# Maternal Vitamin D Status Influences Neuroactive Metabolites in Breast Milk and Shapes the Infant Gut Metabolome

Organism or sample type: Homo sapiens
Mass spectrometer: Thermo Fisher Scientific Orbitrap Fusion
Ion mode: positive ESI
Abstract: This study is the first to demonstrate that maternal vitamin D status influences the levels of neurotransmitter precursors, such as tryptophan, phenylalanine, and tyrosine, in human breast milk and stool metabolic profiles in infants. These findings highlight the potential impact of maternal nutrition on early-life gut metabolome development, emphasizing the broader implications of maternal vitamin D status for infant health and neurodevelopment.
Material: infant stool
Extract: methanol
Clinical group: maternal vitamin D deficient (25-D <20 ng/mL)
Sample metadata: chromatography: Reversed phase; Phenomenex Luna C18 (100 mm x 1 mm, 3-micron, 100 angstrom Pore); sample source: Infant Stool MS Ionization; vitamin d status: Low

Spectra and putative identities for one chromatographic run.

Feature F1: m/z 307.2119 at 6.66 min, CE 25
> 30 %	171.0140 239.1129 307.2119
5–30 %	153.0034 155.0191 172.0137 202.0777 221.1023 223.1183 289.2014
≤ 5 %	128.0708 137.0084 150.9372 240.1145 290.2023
No annotation.

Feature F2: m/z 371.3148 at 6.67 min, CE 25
> 30 %	101.0596 [C5H9O2+] 111.0440 [C6H7O2+] 129.0545 [C6H9O3+] 130.0579 147.0650 [C6H11O4+] 148.0684
5–30 %	71.0855 [C5H11+] 102.0630 112.0474 149.0696
≤ 5 %	72.0889 83.0491 [C5H7O+] 260.1938
Level 3: C22H42O4 | [M+H]+ | Di(2-ethylhexyl) adipate or isomer | C(CCC)C(CC)COC(=O)CCCCC(=O)OCC(CC)CCCC

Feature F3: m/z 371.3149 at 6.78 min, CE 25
> 30 %	101.0597 [C5H9O2+] 111.0440 [C6H7O2+] 129.0545 [C6H9O3+] 147.0650 [C6H11O4+]
5–30 %	71.0856 [C5H11+] 259.1904 [C14H27O4+]
≤ 5 %	130.0580 241.1797 [C14H25O3+]
Di(2-ethylhexyl) adipate, C22H42O4, [M+H]+, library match (level 2). SMILES O(CC(CC)CCCC)C(=O)CCCCC(=O)OCC(CC)CCCC Stereochemistry is not determined.

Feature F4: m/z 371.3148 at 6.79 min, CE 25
> 30 %	101.0596 [C5H9O2+] 111.0439 [C6H7O2+] 129.0544 [C6H9O3+] 147.0649 [C6H11O4+]
5–30 %	71.0855 [C5H11+] 112.0474 130.0579 148.0684
≤ 5 %	83.0492 [C5H7O+] 102.0630 259.1903 [C14H27O4+]
C22H42O4, seen as [M+H]+. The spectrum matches Di(2-ethylhexyl) adipate, CCCCC(CC)COC(=O)CCCCC(=O)OCC(CC)CCCC (MSI level 2). Class: Lipids and lipid-like molecules / Fatty Acyls.

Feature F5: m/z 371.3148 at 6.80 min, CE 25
> 30 %	101.0596 [C5H9O2+] 111.0440 [C6H7O2+] 129.0545 [C6H9O3+] 130.0579 147.0650 [C6H11O4+] 148.0684
5–30 %	71.0855 [C5H11+] 102.0630 112.0474 149.0695
≤ 5 %	72.0889 83.0491 [C5H7O+] 131.0592 242.1835
Level 3: C22H42O4 | [M+H]+ | Di(2-ethylhexyl) adipate or isomer | CCCCC(CC)COC(=O)CCCCC(=O)OCC(CC)CCCC. Belongs to Fatty Acyls.

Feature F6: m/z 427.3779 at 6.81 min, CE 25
> 30 %	71.0855 [C5H11+] 85.1011 [C6H13+] 101.0596 [C5H9O2+] 111.0440 [C6H7O2+] 129.0546 [C6H9O3+] 147.0650 [C6H11O4+] 149.0448 167.0554 269.2115 [C16H29O3+]
5–30 %	99.1167 [C7H15+] 151.0414 168.0552 202.0777 270.2147 287.2217 [C16H31O4+] 404.3478 427.3779 [precursor]
≤ 5 %	169.0523
C26H51O4+; most likely C26H50O4 as [M+H]+. No structure assigned. Likely class: Fatty Acyls.
Ranked candidates for C26H50O4 [M+H]+: bis(8-methylnonyl) hexanedioate, CC(C)CCCCCCCOC(=O)CCCCC(=O)OCCCCCCCC(C)C: 0.21 | didecyl hexanedioate, CCCCCCCCCCOC(=O)CCCCC(=O)OCCCCCCCCCC: 0.05 | CC(C)CCCC(C)CCOC(=O)CCCCC(=O)OCCC(C)CCCC(C)C (in silico): 0.04 | bis(5-methyl-2-propan-2-ylhexyl) hexanedioate, CC(C)CCC(COC(=O)CCCCC(=O)OCC(CCC(C)C)C(C)C)C(C)C: 0.04 | bis(2-ethyloctyl) hexanedioate, CCCCCCC(CC)COC(=O)CCCCC(=O)OCC(CC)CCCCCC: 0.04 | something else: 0.62

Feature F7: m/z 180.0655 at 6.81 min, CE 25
> 30 %	108.0444 [C6H6NO+ (C3H4O2 lost)] 134.0600 [C8H8NO+ (CH2O2 lost)] 152.0705 [C8H10NO2+ (CO lost)] 180.0655 [precursor]
5–30 %	79.0543 [C6H7+] 80.0495 [C5H6N+] 95.0604 106.0650 [C7H8N+ (C2H2O3 lost)] 111.9685 116.9718 117.9797 137.0820 162.0914
≤ 5 %	94.0652 124.0391
The ion is C9H10NO3+.
Ranked candidates: 2-[2-formyl-5-(hydroxymethyl)pyrrol-1-yl]propanoic acid, CC(C(=O)O)n1c(C=O)ccc1CO as [M+H-H2O]+ (in silico): 0.13 | CC1C(=O)OCc2ccc(C=O)n21 as [M+H]+: 0.11 | something else: 0.76

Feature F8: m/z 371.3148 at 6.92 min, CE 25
> 30 %	101.0596 [C5H9O2+] 111.0440 [C6H7O2+] 129.0545 [C6H9O3+] 130.0579 147.0650 [C6H11O4+] 148.0684
5–30 %	71.0855 [C5H11+] 72.0889 102.0630 112.0474 149.0696
≤ 5 %	83.0491 [C5H7O+] 260.1936
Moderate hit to Di(2-ethylhexyl) adipate, CCCCC(CC)COC(=O)CCCCC(=O)OCC(CC)CCCC; C22H42O4 as [M+H]+. The formula is firmer than the structure. (Fatty Acyls)

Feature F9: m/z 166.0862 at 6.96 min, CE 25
> 30 %	120.0807 [C8H10N+ (CH2O2 lost)]
5–30 %	103.0543 [C8H7+ (CH5NO2 lost)] 121.0841
≤ 5 %	166.0863 [precursor]
The ion is C9H12NO2+. Likely class: Carboxylic acids and derivatives.

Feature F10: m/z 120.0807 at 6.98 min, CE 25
> 30 %	103.0541 [C8H7+ (NH3 lost)] 120.0806 [precursor]
5–30 %	91.0543 [C7H7+ (CH3N lost)] 93.0699 [C7H9+ (HCN lost)] 95.0491
≤ 5 %	97.0075 105.0447
The ion is C8H10N+. Possibly formed in the source.

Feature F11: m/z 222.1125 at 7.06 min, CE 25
> 30 %	82.0652 [C5H8N+] 94.0653 [C6H8N+] 110.0602 [C6H8NO+] 138.0549 [C7H8NO2+ (C5H8O lost)] 148.1119 [C10H14N+ (C2H2O3 lost)] 194.1177 [C11H16NO2+ (CO lost)] 202.0777
5–30 %	54.0634 64.0733 82.0678 113.0599 [C6H9O2+] 161.0962 [C11H13O+ (CH3NO2 lost)] 176.1071 [C11H14NO+ (CH2O2 lost)] 222.1128 [precursor]
C12H16NO3+; most likely C12H15NO3 as [M+H]+. No structure assigned.
Ranked candidates for C12H15NO3 [M+H]+: CCC(C)C1C(=O)OCc2ccc(C=O)n21: 0.24 | Cc1ccc(C=O)n1C1C(=O)OC(C)C1C (in silico): 0.03 | something else: 0.73

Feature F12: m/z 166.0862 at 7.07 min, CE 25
> 30 %	120.0807 [C8H10N+ (CH2O2 lost)]
5–30 %	103.0543 [C8H7+ (CH5NO2 lost)] 121.0841
≤ 5 %	149.0449 151.0241 166.0863 [precursor]
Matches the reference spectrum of Phenylalanine. Formula C9H11NO2, ion [M+H]+, structure NC(Cc1ccccc1)C(=O)O. Class: Organic acids and derivatives > Carboxylic acids and derivatives.

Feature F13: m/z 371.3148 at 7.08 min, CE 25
> 30 %	101.0596 [C5H9O2+] 111.0440 [C6H7O2+] 129.0544 [C6H9O3+] 147.0649 [C6H11O4+]
5–30 %	71.0855 [C5H11+] 112.0474 130.0579 148.0684
≤ 5 %	83.0491 [C5H7O+] 102.0630 259.1905 [C14H27O4+]
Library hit: Di(2-ethylhexyl) adipate; C22H42O4; [M+H]+; C(CC)(CCCC)COC(=O)CCCCC(=O)OCC(CC)CCCC. Compound class: Lipids and lipid-like molecules / Fatty Acyls.

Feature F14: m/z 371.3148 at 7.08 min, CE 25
> 30 %	101.0596 [C5H9O2+] 111.0440 [C6H7O2+] 129.0545 [C6H9O3+] 130.0579 147.0650 [C6H11O4+] 148.0684
5–30 %	71.0855 [C5H11+] 102.0630 112.0473 149.0696
≤ 5 %	72.0889 83.0492 [C5H7O+] 260.1938
Formula C22H42O4, ion [M+H]+. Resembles Di(2-ethylhexyl) adipate (CCCCC(CC)COC(=O)CCCCC(=O)OCC(CC)CCCC) but not peak for peak; possibly an isomer.

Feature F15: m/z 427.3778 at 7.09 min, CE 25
> 30 %	71.0855 [C5H11+] 85.1012 [C6H13+] 101.0596 [C5H9O2+] 111.0440 [C6H7O2+] 129.0545 [C6H9O3+] 147.0650 [C6H11O4+] 149.0448 167.0554 269.2112 [C16H29O3+]
5–30 %	141.1639 [C10H21+] 150.9292 150.9375 168.0551 169.0520 202.0777 270.2147 287.2214 [C16H31O4+] 427.3791 [precursor]
C26H51O4+; most likely C26H50O4 as [M+H]+. No structure assigned. Likely class: Fatty Acyls.
Ranked candidates for C26H50O4 [M+H]+: bis(8-methylnonyl) hexanedioate, CC(C)CCCCCCCOC(=O)CCCCC(=O)OCCCCCCCC(C)C: 0.21 | didecyl hexanedioate, CCCCCCCCCCOC(=O)CCCCC(=O)OCCCCCCCCCC: 0.05 | CC(C)CCCC(C)CCOC(=O)CCCCC(=O)OCCC(C)CCCC(C)C (in silico): 0.04 | bis(5-methyl-2-propan-2-ylhexyl) hexanedioate, CC(C)CCC(COC(=O)CCCCC(=O)OCC(CCC(C)C)C(C)C)C(C)C: 0.04 | bis(2-ethyloctyl) hexanedioate, CCCCCCC(CC)COC(=O)CCCCC(=O)OCC(CC)CCCCCC: 0.04 | something else: 0.62

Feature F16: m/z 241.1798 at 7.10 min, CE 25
> 30 %	55.0544 [C4H7+] 101.0596 [C5H9O2+] 111.0441 [C6H7O2+] 202.0777
5–30 %	57.0699 [C4H9+] 58.9133 65.9809 83.0491 [C5H7O+] 129.0547 [C6H9O3+]
The ion is C14H25O3+.

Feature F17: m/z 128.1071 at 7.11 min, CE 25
> 30 %	82.0651 [C5H8N+ (C2H6O lost)] 86.0601 [C4H8NO+ (C3H6 lost)] 128.1069 [precursor]
5–30 %	55.0543 [C4H7+ (C3H7NO lost)] 81.0336 81.0699 [C6H9+ (CH5NO lost)] 83.0492 [C5H7O+ (C2H7N lost)] 83.0604 83.0855 [C6H11+ (CH3NO lost)] 90.9478 100.0757 [C5H10NO+ (C2H4 lost)] 109.0283 109.0648 110.0599
≤ 5 %	51.9857 79.0544 [C6H7+ (CH7NO lost)] 87.0679 97.0750
The ion is C7H14NO+.

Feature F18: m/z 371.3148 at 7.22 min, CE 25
> 30 %	101.0596 [C5H9O2+] 111.0440 [C6H7O2+] 129.0544 [C6H9O3+] 147.0650 [C6H11O4+]
5–30 %	71.0855 [C5H11+] 112.0474 130.0579 148.0684
≤ 5 %	83.0492 [C5H7O+] 102.0630 259.1906 [C14H27O4+]
Level 2: Di(2-ethylhexyl) adipate | C22H42O4 | [M+H]+ | C(CC)(CCCC)COC(=O)CCCCC(=O)OCC(CC)CCCC

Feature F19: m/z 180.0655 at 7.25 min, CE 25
> 30 %	108.0443 [C6H6NO+ (C3H4O2 lost)] 134.0600 [C8H8NO+ (CH2O2 lost)] 137.0821 152.0705 [C8H10NO2+ (CO lost)] 180.0654 [precursor]
5–30 %	79.0542 [C6H7+] 80.0495 [C5H6N+] 94.0651 [C6H8N+ (C3H2O3 lost)] 95.0604 106.0651 [C7H8N+ (C2H2O3 lost)] 116.9717 117.9796
≤ 5 %	111.9683 162.0909
The ion is C9H10NO3+.
Ranked candidates: 2-[2-formyl-5-(hydroxymethyl)pyrrol-1-yl]propanoic acid, CC(C(=O)O)n1c(C=O)ccc1CO as [M+H-H2O]+ (in silico): 0.13 | CC1C(=O)OCc2ccc(C=O)n21 as [M+H]+: 0.11 | something else: 0.76

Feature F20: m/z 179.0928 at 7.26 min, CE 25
> 30 %	108.0443 [C6H6NO+ (C2H5N3 lost)] 137.0820 [C6H9N4+ (C2H2O lost)]
5–30 %	69.0447 [C3H5N2+] 90.9476 95.0604 [C5H7N2+ (C3H4N2O lost)] 106.0652 [C7H8N+ (CH3N3O lost)] 113.9635 116.9718 117.9795 120.0559 [C6H6N3+ (C2H5NO lost)] 131.9741 134.0601 141.9584 152.0704 179.0928 [precursor]
≤ 5 %	96.0557 [C4H6N3+ (C4H5NO lost)] 110.0713 [C5H8N3+ (C3H3NO lost)] 159.9690
The ion is C8H11N4O+.

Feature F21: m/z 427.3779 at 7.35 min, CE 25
> 30 %	71.0856 [C5H11+] 85.1012 [C6H13+] 101.0596 [C5H9O2+] 111.0440 [C6H7O2+] 129.0546 [C6H9O3+] 147.0651 [C6H11O4+] 167.0554 269.2113 [C16H29O3+]
5–30 %	149.0449 168.0553 169.0346 169.0524 202.0777 270.2145 287.2218 [C16H31O4+] 403.3421
≤ 5 %	124.9797 297.0641
C26H51O4+; most likely C26H50O4 as [M+H]+. No structure assigned. Likely class: Fatty Acyls.
Ranked candidates for C26H50O4 [M+H]+: bis(8-methylnonyl) hexanedioate, CC(C)CCCCCCCOC(=O)CCCCC(=O)OCCCCCCCC(C)C: 0.21 | didecyl hexanedioate, CCCCCCCCCCOC(=O)CCCCC(=O)OCCCCCCCCCC: 0.05 | CC(C)CCCC(C)CCOC(=O)CCCCC(=O)OCCC(C)CCCC(C)C (in silico): 0.04 | bis(5-methyl-2-propan-2-ylhexyl) hexanedioate, CC(C)CCC(COC(=O)CCCCC(=O)OCC(CCC(C)C)C(C)C)C(C)C: 0.04 | bis(2-ethyloctyl) hexanedioate, CCCCCCC(CC)COC(=O)CCCCC(=O)OCC(CC)CCCCCC: 0.04 | something else: 0.62

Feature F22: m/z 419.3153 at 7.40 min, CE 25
> 30 %	71.0855 [C5H11+] 85.1012 [C6H13+] 149.0232 [C8H5O3+]
5–30 %	69.8958 125.8420 127.1475 [C9H19+] 150.0273 150.9315 167.0340 [C8H7O4+] 202.0777 245.7314
The ion is C26H43O4+. Likely class: Benzene and substituted derivatives.

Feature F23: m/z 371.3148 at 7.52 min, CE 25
> 30 %	101.0597 [C5H9O2+] 111.0440 [C6H7O2+] 129.0545 [C6H9O3+] 147.0650 [C6H11O4+]
5–30 %	71.0856 [C5H11+]
≤ 5 %	130.0581 259.1903 [C14H27O4+]
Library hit: Di(2-ethylhexyl) adipate; C22H42O4; [M+H]+; CCCCC(CC)COC(=O)CCCCC(=O)OCC(CC)CCCC. Regioisomers cannot be ruled out by MS2. Class: Lipids and lipid-like molecules > Fatty Acyls.

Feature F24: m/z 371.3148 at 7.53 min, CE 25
> 30 %	101.0596 [C5H9O2+] 111.0440 [C6H7O2+] 129.0544 [C6H9O3+] 147.0650 [C6H11O4+]
5–30 %	71.0855 [C5H11+] 112.0474 130.0579 148.0684
≤ 5 %	83.0492 [C5H7O+] 102.0630 259.1906 [C14H27O4+]
[M+H]+, C22H42O4, CCCCC(CC)COC(=O)CCCCC(=O)OCC(CC)CCCC, Di(2-ethylhexyl) adipate [level 2] Regioisomers cannot be ruled out by MS2.

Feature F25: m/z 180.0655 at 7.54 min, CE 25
> 30 %	108.0444 [C6H6NO+ (C3H4O2 lost)] 134.0600 [C8H8NO+ (CH2O2 lost)] 137.0821 152.0705 [C8H10NO2+ (CO lost)] 180.0653 [precursor]
5–30 %	79.0542 [C6H7+] 80.0495 [C5H6N+] 95.0603 106.0651 [C7H8N+ (C2H2O3 lost)] 111.9684 116.9718 117.9796 138.0854 162.0917
≤ 5 %	94.0651 [C6H8N+ (C3H2O3 lost)] 122.0604 124.0390 129.9791
The ion is C9H10NO3+.
Ranked candidates: 2-[2-formyl-5-(hydroxymethyl)pyrrol-1-yl]propanoic acid, CC(C(=O)O)n1c(C=O)ccc1CO as [M+H-H2O]+ (in silico): 0.13 | CC1C(=O)OCc2ccc(C=O)n21 as [M+H]+: 0.11 | something else: 0.76

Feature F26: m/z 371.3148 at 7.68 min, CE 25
> 30 %	101.0596 [C5H9O2+] 111.0439 [C6H7O2+] 129.0545 [C6H9O3+] 147.0649 [C6H11O4+]
5–30 %	71.0856 [C5H11+] 259.1904 [C14H27O4+]
≤ 5 %	130.0580 148.0685 241.1798 [C14H25O3+]
Neutral formula C22H42O4 ([M+H]+); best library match Di(2-ethylhexyl) adipate, SMILES CCCCC(CC)COC(=O)CCCCC(=O)OCC(CC)CCCC.

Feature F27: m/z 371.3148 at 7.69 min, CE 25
> 30 %	101.0596 [C5H9O2+] 111.0440 [C6H7O2+] 129.0544 [C6H9O3+] 147.0650 [C6H11O4+]
5–30 %	71.0855 [C5H11+] 112.0474 130.0579 148.0684
≤ 5 %	83.0492 [C5H7O+] 102.0630 241.1798 [C14H25O3+] 259.1903 [C14H27O4+]
C22H42O4, seen as [M+H]+. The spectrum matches Di(2-ethylhexyl) adipate, CCCCC(CC)COC(=O)CCCCC(=O)OCC(CC)CCCC (MSI level 2). No standard was run, so an isomer is possible.

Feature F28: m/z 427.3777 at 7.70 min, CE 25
> 30 %	71.0856 [C5H11+] 85.1012 [C6H13+] 101.0597 [C5H9O2+] 111.0440 [C6H7O2+] 129.0546 [C6H9O3+] 147.0651 [C6H11O4+] 149.0447 167.0554 269.2112 [C16H29O3+]
5–30 %	99.1169 [C7H15+] 141.1634 [C10H21+] 168.0552 202.0777 270.2144 287.2215 [C16H31O4+] 427.3782 [precursor]
≤ 5 %	83.0491 [C5H7O+] 86.1048
C26H51O4+; most likely C26H50O4 as [M+H]+. No structure assigned. Likely class: Fatty Acyls.
Ranked candidates for C26H50O4 [M+H]+: bis(8-methylnonyl) hexanedioate, CC(C)CCCCCCCOC(=O)CCCCC(=O)OCCCCCCCC(C)C: 0.21 | didecyl hexanedioate, CCCCCCCCCCOC(=O)CCCCC(=O)OCCCCCCCCCC: 0.05 | CC(C)CCCC(C)CCOC(=O)CCCCC(=O)OCCC(C)CCCC(C)C (in silico): 0.04 | bis(5-methyl-2-propan-2-ylhexyl) hexanedioate, CC(C)CCC(COC(=O)CCCCC(=O)OCC(CCC(C)C)C(C)C)C(C)C: 0.04 | bis(2-ethyloctyl) hexanedioate, CCCCCCC(CC)COC(=O)CCCCC(=O)OCC(CC)CCCCCC: 0.04 | something else: 0.62

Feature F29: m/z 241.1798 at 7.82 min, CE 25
> 30 %	55.0543 [C4H7+] 57.0700 [C4H9+] 101.0596 [C5H9O2+] 111.0441 [C6H7O2+] 121.1014 [C9H13+] 129.0547 [C6H9O3+] 202.0777
5–30 %	71.9785 73.0472 83.0493 [C5H7O+] 108.1406 118.1427 145.1874 149.1325 [C11H17+ (C3H8O3 lost)] 156.9408 171.1382 [C10H19O2+ (C4H6O lost)] 187.0482 193.1031
The ion is C14H25O3+.
